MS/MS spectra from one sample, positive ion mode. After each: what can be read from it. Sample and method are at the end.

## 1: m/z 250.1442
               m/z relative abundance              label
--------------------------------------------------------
           109.065               0.04           C7H9O+
           127.075               0.02         C7H11O2+
           146.096               0.06         C10H12N+
           153.091               0.03         C9H13O2+
           169.086               0.07         C9H13O3+
           171.101               0.04         C9H15O3+
           187.096               0.04
           191.070               0.02        C11H11O3+
           192.102               0.14       C11H14NO2+
           204.121               0.04
           204.139               0.09        C13H18NO+
           232.099               0.04
           232.134               0.43       C14H18NO2+
           250.145               1.00 C14H20NO3+ precursor
Ion formula C14H20NO3+; adduct and structure open. Retention 3.0 min.

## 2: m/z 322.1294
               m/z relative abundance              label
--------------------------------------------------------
            97.065               0.08           C6H9O+
           100.076               0.06         C5H10NO+
           101.060               0.21          C5H9O2+
           115.076               0.08         C6H11O2+
           216.102               0.08       C13H14NO2+
           230.118               0.07       C14H16NO2+
           244.097               0.17       C14H14NO3+
           258.112               0.14       C15H16NO3+
           260.130               0.06
           262.107               0.16       C14H16NO4+
           276.123               0.10       C15H18NO4+
           286.107               0.07       C16H16NO4+
           304.118               1.00       C16H18NO5+
           322.129               0.89 C16H20NO6+ precursor
Likely formula C16H19NO6 ([M+H]+, ion C16H20NO6+). Retention 3.0 min.

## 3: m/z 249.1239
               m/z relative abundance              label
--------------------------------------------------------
           123.081               0.02          C8H11O+
           147.080               0.02
           151.075               0.02         C9H11O2+
           175.087               0.02       C10H11N2O+
           188.107               0.09        C12H14NO+
           189.102               0.12       C11H13N2O+
           190.110               0.11      C11H14N2O+•
           191.107               0.02
           203.118               0.43       C12H15N2O+
           205.134               0.07       C12H17N2O+
           214.086               0.03       C13H12NO2+
           231.114               0.14
           231.138               0.02
           249.124               1.00 C13H17N2O3+ precursor
Ion formula C13H17N2O3+; adduct and structure open. Retention 3.0 min.

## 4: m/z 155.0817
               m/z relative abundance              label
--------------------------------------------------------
            69.033               0.14           C4H5O+
            69.045               0.14          C3H5N2+
            72.937               0.03
            87.044               0.49          C4H7O2+
            95.049               0.03
            99.044               0.04
           109.065               0.03
           109.076               0.10          C6H9N2+
           113.964               0.09
           131.974               0.04
           137.071               1.00         C7H9N2O+
           155.081               0.23 C7H11N2O2+ precursor
Likely formula C7H10N2O2 ([M+H]+, ion C7H11N2O2+). Retention 3.1 min.
Chance of each structure for C7H10N2O2 [M+H]+: 4-pyrazol-1-ylbutanoic acid, O=C(O)CCCn1cccn1, p=0.45; something else, p=0.55

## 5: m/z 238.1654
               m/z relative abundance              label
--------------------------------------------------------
            89.060               0.83          C4H9O2+
           133.086               1.00         C6H13O3+
           220.133               0.06
           221.139               0.63        C10H21O5+
           238.165               0.15 C10H24NO5+ precursor
Ion formula C10H24NO5+; adduct and structure open. Retention 3.1 min.

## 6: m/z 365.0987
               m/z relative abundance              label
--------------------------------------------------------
           217.061               0.06       C11H9N2O3+
           231.076               0.09      C12H11N2O3+
           259.071               0.36      C13H11N2O4+
           273.087               0.09      C14H13N2O4+
           287.066               1.00      C14H11N2O5+
           301.082               0.49      C15H13N2O5+
           319.093               0.18      C15H15N2O6+
           329.077               0.05      C16H13N2O6+
           347.087               0.39      C16H15N2O7+
           347.124               0.04
           365.098               0.50 C16H17N2O8+ precursor
Likely formula C16H16N2O8 ([M+H]+, ion C16H17N2O8+). Retention 3.1 min.

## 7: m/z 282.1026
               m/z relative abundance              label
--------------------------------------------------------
            89.060               0.15
           121.051               0.34          C5H5N4+
           121.967               0.12
           140.037               0.43
           180.034               0.34         C6H6N5S+
           195.122               0.11
           198.044               0.24        C6H8N5OS+
           218.102               0.22
           232.065               0.10       C10H10N5S+
           246.081               0.20       C11H12N5S+
           249.068               0.16     C10H11N5OS+•
           264.091               1.00      C11H14N5OS+
           264.124               0.10
           282.102               0.84 C11H16N5O2S+ precursor
Likely formula C11H15N5O2S ([M+H]+, ion C11H16N5O2S+). Likely class: Imidazopyrimidines. Retention 3.1 min.
Chance of each structure for C11H15N5O2S [M+H]+: CC(=CCNc1nc(S(C)=O)nc2nc[nH]c12)CO (in silico), p=0.16; something else, p=0.84

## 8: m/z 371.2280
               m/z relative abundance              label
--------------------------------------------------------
            87.044               0.04
            89.060               1.00          C4H9O2+
           133.086               0.54         C6H13O3+
           177.112               0.15         C8H17O4+
           371.228               0.08 C16H35O9+ precursor
Ion formula C16H35O9+; adduct and structure open. Likely class: Organooxygen compounds. Retention 3.1 min.

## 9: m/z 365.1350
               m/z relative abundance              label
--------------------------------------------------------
           138.055               0.06         C7H8NO2+
           164.070               0.05        C9H10NO2+
           166.050               0.08         C8H8NO3+
           182.081               0.07        C9H12NO3+
           226.087               0.08       C14H12NO2+
           241.097               0.09      C14H13N2O2+
           268.097               0.09       C16H14NO3+
           269.092               0.07      C15H13N2O3+
           284.092               0.09       C16H14NO4+
           286.108               0.06       C16H16NO4+
           287.103               0.16      C15H15N2O4+
           301.118               0.14      C16H17N2O4+
           319.129               0.06      C16H19N2O5+
           347.124               1.00      C17H19N2O6+
Likely formula C17H20N2O7 ([M+H]+, ion C17H21N2O7+). Retention 3.2 min.

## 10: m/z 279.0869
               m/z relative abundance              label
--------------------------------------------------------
            57.070               0.08            C4H9+
            69.033               0.08           C4H5O+
           111.044               0.40          C6H7O2+
           121.029               0.13          C7H5O2+
           147.092               0.34
           149.023               0.75          C8H5O3+
           169.097               0.09
           191.069               0.13
           219.065               0.41        C12H11O4+
           221.044               0.24         C11H9O5+
           247.108               0.10
           261.077               0.11
           261.128               0.11
           279.087               1.00 C14H15O6+ precursor
Ion formula C14H15O6+; adduct and structure open. Retention 3.2 min.

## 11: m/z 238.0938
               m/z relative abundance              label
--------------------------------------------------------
           109.065               0.04
           110.069               0.03
           160.050               0.03
           203.056               0.18        C9H7N4O2+
           220.133               0.05
           221.067               1.00        C9H9N4O3+
Ion formula C9H12N5O3+; adduct and structure open. Retention 3.2 min.

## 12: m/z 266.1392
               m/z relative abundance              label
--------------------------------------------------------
           188.106               0.05
           202.122               0.08
           225.110               0.05
           230.118               0.60       C14H16NO2+
           248.128               1.00       C14H18NO3+
           248.163               0.07
           266.139               0.65 C14H20NO4+ precursor
Ion formula C14H20NO4+; adduct and structure open. Retention 3.2 min.

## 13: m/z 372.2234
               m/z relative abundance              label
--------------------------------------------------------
            70.065               0.03
            73.029               0.11          C3H5O2+
            89.060               0.10          C4H9O2+
            99.044               1.00          C5H7O2+
           103.039               0.06          C4H7O3+
           117.055               0.12          C5H9O3+
           125.060               0.04
           133.086               0.05         C6H13O3+
           161.081               0.07         C7H13O4+
           205.107               0.03
           337.190               0.04
           355.199               0.05
Likely formula C15H30O9 ([M+NH4]+, ion C15H34NO9+). Retention 3.2 min.
Chance of each structure for C15H30O9 [M+NH4]+: O=C(O)CCOCCOCCOCCOCCOCCOCCO, p=0.21; O=C(CCOCCOCCO)OCCOCCOCCOCCO (in silico), p=0.05; O=C(CCOCCOCCOCCO)OCCOCCOCCO (in silico), p=0.03; O=C(CCOCCOCCOCCOCCO)OCCOCCO (in silico), p=0.03; something else, p=0.68

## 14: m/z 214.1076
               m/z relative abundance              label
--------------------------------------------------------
            82.065               0.05           C5H8N+
           114.055               0.15         C5H8NO2+
           124.076               0.03
           126.055               0.10         C6H8NO2+
           140.071               0.04        C7H10NO2+
           141.102               0.04
           149.941               0.05
           150.091               0.51         C9H12NO+
           152.071               0.34        C8H10NO2+
           164.071               0.07        C9H10NO2+
           168.102               0.23        C9H14NO2+
           187.108               0.03
           196.097               1.00       C10H14NO3+
           214.107               0.12 C10H16NO4+ precursor
Likely formula C10H15NO4 ([M+H]+, ion C10H16NO4+). Retention 3.2 min.

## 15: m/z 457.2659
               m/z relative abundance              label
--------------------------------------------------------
            84.081               0.26          C5H10N+
            88.039               0.31         C3H6NO2+
            98.097               0.43          C6H12N+
           115.123               0.05         C6H15N2+
           130.086               0.15        C6H12NO2+
           143.118               0.13        C7H15N2O+
           153.066               0.10        C7H9N2O2+
           161.128               0.24       C7H17N2O2+
           169.133               0.07        C9H17N2O+
           199.071               0.24       C8H11N2O4+
           200.176               0.05       C10H22N3O+
           226.155               0.06      C11H20N3O2+
           244.166               1.00      C11H22N3O3+
           457.265               0.84 C21H37N4O7+ precursor
Likely formula C21H36N4O7 ([M+H]+, ion C21H37N4O7+). Retention 3.2 min.

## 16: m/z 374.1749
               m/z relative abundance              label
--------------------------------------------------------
            74.096               0.50          C4H12N+
            86.097               0.45          C5H12N+
           118.032               0.14         C4H8NOS+
           130.159               0.16          C8H20N+
           140.071               0.15        C7H10NO2+
           172.043               1.00       C7H10NO2S+
           172.079               0.38        C8H14NOS+
           197.074               0.20       C9H13N2OS+
           198.058               0.28       C9H12NO2S+
           215.085               0.60      C9H15N2O2S+
           218.084               0.20       C9H16NO3S+
           231.117               0.21     C10H19N2O2S+
           357.149               0.22     C16H25N2O5S+
           374.173               0.41 C16H28N3O5S+ precursor
Ion formula C16H28N3O5S+; adduct and structure open. Retention 3.3 min.

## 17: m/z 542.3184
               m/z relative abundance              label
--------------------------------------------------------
            70.065               0.37           C4H8N+
            86.097               0.37          C5H12N+
           141.102               0.33        C7H13N2O+
           148.061               0.04
           169.097               1.00       C8H13N2O2+
           185.129               0.04
           199.180               0.16       C11H23N2O+
           227.175               0.10      C12H23N2O2+
           261.145               0.10      C11H21N2O5+
           282.181               0.67      C14H24N3O3+
           367.271               0.12      C19H35N4O3+
           374.228               0.04
           395.265               0.17
           542.318               0.39 C25H44N5O8+ precursor
Likely formula C25H43N5O8 ([M+H]+, ion C25H44N5O8+). Likely class: Polypeptides. Retention 3.3 min.

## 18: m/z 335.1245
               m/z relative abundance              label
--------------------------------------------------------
           114.091               0.06         C6H12NO+
           115.075               0.11         C6H11O2+
           135.080               0.21          C9H11O+
           143.118               0.12
           255.149               0.14
           257.092               0.08      C14H13N2O3+
           271.108               0.06      C15H15N2O3+
           272.092               0.06       C15H14NO4+
           273.160               0.10
           289.118               0.32      C15H17N2O4+
           299.103               0.15      C16H15N2O4+
           317.114               1.00      C16H17N2O5+
           317.150               0.14
           335.124               0.74 C16H19N2O6+ precursor
Likely formula C16H18N2O6 ([M+H]+, ion C16H19N2O6+). Retention 3.3 min.

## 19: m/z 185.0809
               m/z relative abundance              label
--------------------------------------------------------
            84.960               0.32
            85.029               0.69          C4H5O2+
            93.070               0.35            C7H9+
            95.086               0.32           C7H11+
            97.065               0.31           C6H9O+
           117.980               0.28
           121.065               0.58           C8H9O+
           121.101               0.24
           123.081               0.99          C8H11O+
           125.060               1.00          C7H9O2+
           127.039               0.31          C6H7O3+
           139.075               0.53         C8H11O2+
           167.070               0.61         C9H11O3+
           185.081               0.37 C9H13O4+ precursor
Ion formula C9H13O4+; adduct and structure open. Retention 3.3 min.

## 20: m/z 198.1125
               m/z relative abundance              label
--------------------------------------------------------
            59.049               0.06           C3H7O+
            83.049               0.09           C5H7O+
            97.065               0.11           C6H9O+
            98.060               0.58          C5H8NO+
           110.061               0.04          C6H8NO+
           115.964               0.05
           126.956               0.06
           136.076               0.15         C8H10NO+
           138.091               0.14         C8H12NO+
           140.070               0.04
           144.966               0.04
           152.107               0.81         C9H14NO+
           180.102               1.00       C10H14NO2+
           198.112               0.57 C10H16NO3+ precursor
Likely formula C10H15NO3 ([M+H]+, ion C10H16NO3+). Retention 3.4 min.

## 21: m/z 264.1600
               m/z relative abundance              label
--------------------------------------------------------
           109.102               0.07           C8H13+
           113.060               0.04          C6H9O2+
           127.112               0.04          C8H15O+
           167.107               0.03        C10H15O2+
           181.903               0.05
           201.112               0.04
           205.085               0.04
           218.153               0.04
           223.095               0.12
           229.108               0.05
           246.149               0.30       C15H20NO2+
           247.117               0.03
           249.020               0.04
           264.160               1.00 C15H22NO3+ precursor
Ion formula C15H22NO3+; adduct and structure open. Retention 3.4 min.

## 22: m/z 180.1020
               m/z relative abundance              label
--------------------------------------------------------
            56.965               0.14
            82.065               0.04           C5H8N+
            97.992               0.08
           105.034               0.24           C7H5O+
           108.081               0.04          C7H10N+
           110.060               0.10          C6H8NO+
           113.964               0.05
           124.112               0.05          C8H14N+
           134.096               0.04          C9H12N+
           136.076               0.33         C8H10NO+
           139.076               0.06         C8H11O2+
           152.107               1.00         C9H14NO+
           162.055               0.09
           180.101               0.47 C10H14NO2+ precursor
Ion formula C10H14NO2+; adduct and structure open. Retention 3.4 min.

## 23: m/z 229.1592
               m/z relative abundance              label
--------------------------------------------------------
            95.049               0.58           C6H7O+
            99.044               0.65
           107.086               0.26           C8H11+
           109.065               0.33           C7H9O+
           123.081               0.27          C8H11O+
           125.096               0.25          C8H13O+
           135.080               0.25          C9H11O+
           153.091               0.20
           167.106               0.18
           169.102               0.21          C13H13+
           193.086               0.20
           193.122               0.48
           211.149               1.00          C16H19+
           229.160               0.82 C16H21O+ precursor
Ion formula C16H21O+; adduct and structure open. Retention 3.5 min.
Chance of each structure for C16H20O [M+H]+: 2-phenyladamantan-2-ol, OC1(c2ccccc2)C2CC3CC(C2)CC1C3, p=0.21; something else, p=0.79

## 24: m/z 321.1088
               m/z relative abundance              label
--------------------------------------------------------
           154.050               0.05         C7H8NO3+
           233.093               0.06      C12H13N2O3+
           257.092               0.10      C14H13N2O3+
           258.076               0.03       C14H12NO4+
           259.108               0.03      C14H15N2O3+
           260.092               0.10       C14H14NO4+
           261.087               0.21      C13H13N2O4+
           275.103               0.16      C14H15N2O4+
           276.087               0.05       C14H14NO5+
           286.071               0.04       C15H12NO5+
           293.113               0.04      C14H17N2O5+
           303.098               0.05      C15H15N2O5+
           303.162               0.03
           321.108               1.00 C15H17N2O6+ precursor
Ion formula C15H17N2O6+; adduct and structure open. Retention 3.5 min.

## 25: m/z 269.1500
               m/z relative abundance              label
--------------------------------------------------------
            84.081               1.00          C5H10N+
           101.060               0.03
           123.081               0.04          C8H11O+
           165.091               0.05        C10H13O2+
           178.122               0.11        C11H16NO+
           205.134               0.20       C12H17N2O+
           223.144               0.75      C12H19N2O2+
           269.150               0.33 C13H21N2O4+ precursor
Likely formula C13H20N2O4 ([M+H]+, ion C13H21N2O4+). Retention 3.5 min.
Chance of each structure for C13H20N2O4 [M+H]+: C#CC1CCOC1C(=O)NCCCCC(N)C(=O)O, p=0.10; something else, p=0.90

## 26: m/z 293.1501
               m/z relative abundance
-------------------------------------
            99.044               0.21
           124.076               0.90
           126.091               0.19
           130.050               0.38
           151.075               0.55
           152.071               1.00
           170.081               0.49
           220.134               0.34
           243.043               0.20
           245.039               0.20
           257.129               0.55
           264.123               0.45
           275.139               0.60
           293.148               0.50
Not annotated. Retention 3.5 min.

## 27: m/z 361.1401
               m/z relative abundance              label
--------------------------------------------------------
            74.096               0.07          C4H12N+
           115.076               0.05         C6H11O2+
           178.086               0.10       C10H12NO2+
           199.123               0.05        C13H15N2+
           200.094               0.06
           227.119               0.11       C14H15N2O+
           255.113               0.37      C15H15N2O2+
           273.124               1.00      C15H17N2O3+
           283.108               0.42      C16H15N2O3+
           301.119               0.56      C16H17N2O4+
           315.135               0.14      C17H19N2O4+
           333.145               0.25      C17H21N2O5+
           343.128               0.17      C18H19N2O5+
           361.138               0.72 C18H21N2O6+ precursor
Likely formula C18H20N2O6 ([M+H]+, ion C18H21N2O6+). Retention 3.6 min.
Chance of each structure for C18H20N2O6 [M+H]+: CC1=C(CCC(=O)O)C(=Cc2[nH]c(C=O)c(C)c2CCC(=O)O)NC1=O (in silico), p=0.09; Cc1c(-c2[nH]c(C=O)c(CCC(=O)O)c2C)[nH]c(C=O)c1CCC(=O)O (in silico), p=0.03; Cc1c(C=O)[nH]c(-c2[nH]c(C=O)c(C)c2CCC(=O)O)c1CCC(=O)O (in silico), p=0.03; something else, p=0.85

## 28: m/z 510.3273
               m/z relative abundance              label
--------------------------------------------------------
            81.070               0.11            C6H9+
            84.045               0.50          C4H6NO+
            95.086               0.17           C7H11+
            96.045               0.53          C5H6NO+
           121.101               0.13           C9H13+
           126.055               1.00         C6H8NO2+
           144.066               0.20        C6H10NO3+
           217.195               0.17          C16H25+
           360.253               0.33       C22H34NO3+
           378.264               0.13       C22H36NO4+
           438.285               0.16       C24H40NO6+
           456.296               0.24       C24H42NO7+
           474.306               0.35       C24H44NO8+
           492.316               0.70       C24H46NO9+
Tentative composition C24H48NO10+. Retention 3.6 min.

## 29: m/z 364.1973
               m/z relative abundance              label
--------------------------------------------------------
            74.097               0.08
            75.044               0.12          C3H7O2+
            89.060               0.04          C4H9O2+
            97.065               0.05           C6H9O+
           109.065               0.04           C7H9O+
           123.081               0.43          C8H11O+
           147.080               0.06         C10H11O+
           165.091               1.00        C10H13O2+
           169.085               0.04
           183.101               0.60        C10H15O3+
           186.113               0.06        C9H16NO3+
           328.226               0.04
           346.111               0.07
           346.238               0.05
Likely formula C16H26O8 ([M+NH4]+, ion C16H30NO8+). Retention 3.6 min.

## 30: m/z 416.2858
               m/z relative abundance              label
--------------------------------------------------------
            59.049               0.20           C3H7O+
            73.029               0.14          C3H5O2+
            74.097               0.17
            86.097               0.13
            87.044               0.32          C4H7O2+
            89.060               1.00          C4H9O2+
            99.081               0.27          C6H11O+
           103.039               0.21          C4H7O3+
           103.076               0.20         C5H11O2+
           117.055               0.13          C5H9O3+
           130.159               0.24
           133.086               0.53         C6H13O3+
           177.112               0.24         C8H17O4+
           399.260               0.41        C18H39O9+
Ion formula C18H42NO9+; adduct and structure open. Retention 3.6 min.

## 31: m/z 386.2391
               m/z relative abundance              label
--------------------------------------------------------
            74.096               0.09
            87.044               1.00          C4H7O2+
            89.060               0.22          C4H9O2+
            95.049               0.04
            99.044               0.05          C5H7O2+
           103.039               0.04
           113.060               0.05          C6H9O2+
           127.075               0.06         C7H11O2+
           130.159               0.13
           133.086               0.14         C6H13O3+
           157.086               0.04         C8H13O3+
           177.112               0.04         C8H17O4+
           351.202               0.04        C16H31O8+
           369.212               0.11        C16H33O9+
Likely formula C16H32O9 ([M+NH4]+, ion C16H36NO9+). Retention 3.6 min.
Chance of each structure for C16H32O9 [M+NH4]+: CC(=O)OCCOCCOCCOCCOCCOCCOCCO (in silico), p=0.07; COC(=O)CCOCCOCCOCCOCCOCCOCCO, p=0.03; something else, p=0.90

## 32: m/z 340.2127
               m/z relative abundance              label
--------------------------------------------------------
            70.065               0.20
            74.096               0.12
            86.097               0.17
            99.044               0.28          C5H7O2+
           116.071               1.00
           171.116               0.16          C13H15+
           197.130               0.24
           199.111               0.79
           217.122               0.44
           229.123               0.51        C15H17O2+
           247.133               0.87        C15H19O3+
           287.164               0.35        C18H23O3+
           305.175               0.25        C18H25O4+
           322.129               0.13
Ion formula C18H30NO5+; adduct and structure open. Retention 3.6 min.

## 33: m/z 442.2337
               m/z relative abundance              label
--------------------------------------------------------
           120.081               0.18          C8H10N+
           121.065               0.26           C8H9O+
           150.091               1.00         C9H12NO+
           178.086               0.96       C10H12NO2+
           206.081               0.41       C11H12NO3+
           295.165               0.19      C15H23N2O4+
           297.160               0.17      C18H21N2O2+
           325.155               0.36      C19H21N2O3+
Likely formula C24H31N3O5 ([M+H]+, ion C24H32N3O5+). Retention 3.7 min.

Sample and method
Study organism: Cyanobacteria
Acquired on: Q Exactive
Preparation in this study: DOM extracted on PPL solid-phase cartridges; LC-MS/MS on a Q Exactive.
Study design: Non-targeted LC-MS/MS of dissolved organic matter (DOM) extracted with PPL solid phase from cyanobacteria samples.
Material: dissolved organic matter PPL extract
Extract: PPL solid phase extraction
Title: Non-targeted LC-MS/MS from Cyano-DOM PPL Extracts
